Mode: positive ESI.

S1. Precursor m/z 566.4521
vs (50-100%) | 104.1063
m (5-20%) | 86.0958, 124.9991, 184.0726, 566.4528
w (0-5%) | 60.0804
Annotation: The ion is C30H65NO6P+. Likely class: Glycerophospholipids. Eluted at 926 s.
Peak assignments: 566.4528 = C30H65NO6P+ precursor; 184.0726 = C5H15NO4P+; 124.9991 = C2H6O4P+; 104.1063 = C5H14NO+; 86.0958 = C5H12N+; 60.0804 = C3H10N+

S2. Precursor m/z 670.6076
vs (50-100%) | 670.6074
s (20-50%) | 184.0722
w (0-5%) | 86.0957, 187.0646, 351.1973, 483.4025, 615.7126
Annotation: Unassigned. Eluted at 925 s.

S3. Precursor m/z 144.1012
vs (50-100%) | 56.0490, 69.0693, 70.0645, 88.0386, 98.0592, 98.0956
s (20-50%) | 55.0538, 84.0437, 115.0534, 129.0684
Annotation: The ion is C7H14NO2+. Eluted at 929 s.
Peak assignments: 98.0956 = C6H12N+ (loss of CH2O2); 98.0592 = C5H8NO+ (loss of C2H6O); 88.0386 = C3H6NO2+ (loss of C4H8); 84.0437 = C4H6NO+ (loss of C3H8O); 70.0645 = C4H8N+ (loss of C3H6O2); 69.0693 = C5H9+ (loss of C2H5NO2); 56.0490 = C3H6N+ (loss of C4H8O2); 55.0538 = C4H7+ (loss of C3H7NO2)

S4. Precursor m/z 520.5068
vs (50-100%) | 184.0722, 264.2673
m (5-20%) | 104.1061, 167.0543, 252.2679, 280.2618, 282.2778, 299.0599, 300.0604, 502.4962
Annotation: Fragments are those of a ceramide. Mass fits Cer 18:1;O2/16:0, C34H67NO3, as [M+H-H2O]+. Eluted at 928 s.
Peak assignments: 502.4962 = C34H64NO+ (loss of H2O); 282.2778 = C18H36NO+; 280.2618 = C18H34NO+; 264.2673 = C18H34N+

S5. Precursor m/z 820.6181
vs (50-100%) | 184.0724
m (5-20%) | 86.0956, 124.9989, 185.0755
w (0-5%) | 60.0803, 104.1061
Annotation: Level 3: PC O-40:6 | C48H86NO7P | [M+H]+. Eluted at 926 s.
Peak assignments: 184.0724 = C5H15NO4P+; 124.9989 = C2H6O4P+; 86.0956 = C5H12N+

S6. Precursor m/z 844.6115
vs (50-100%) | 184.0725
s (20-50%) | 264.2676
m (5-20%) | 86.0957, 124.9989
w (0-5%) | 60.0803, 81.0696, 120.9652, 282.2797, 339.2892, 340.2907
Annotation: Unknown. Eluted at 929 s.

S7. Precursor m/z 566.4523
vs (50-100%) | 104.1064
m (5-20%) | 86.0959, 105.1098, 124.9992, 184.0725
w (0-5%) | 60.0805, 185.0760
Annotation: The ion is C30H65NO6P+. Likely class: Glycerophospholipids. Eluted at 927 s.
Peak assignments: 184.0725 = C5H15NO4P+; 124.9992 = C2H6O4P+; 104.1064 = C5H14NO+; 86.0959 = C5H12N+; 60.0805 = C3H10N+

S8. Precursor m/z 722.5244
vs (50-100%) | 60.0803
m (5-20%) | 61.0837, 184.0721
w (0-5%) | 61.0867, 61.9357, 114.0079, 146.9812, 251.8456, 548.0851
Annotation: Not annotated. Eluted at 928 s.

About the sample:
Species: Homo sapiens
MS platform: Orbitrap Fusion Lumos
Preparation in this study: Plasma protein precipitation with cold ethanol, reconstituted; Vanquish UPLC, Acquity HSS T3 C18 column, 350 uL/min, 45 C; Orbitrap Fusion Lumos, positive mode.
Sample: extract: cold ethanol protein precipitation; method: C18 HSS T3, positive mode; material: plasma (NIST RM 8231 suite); group: suite 2 material A
Dataset: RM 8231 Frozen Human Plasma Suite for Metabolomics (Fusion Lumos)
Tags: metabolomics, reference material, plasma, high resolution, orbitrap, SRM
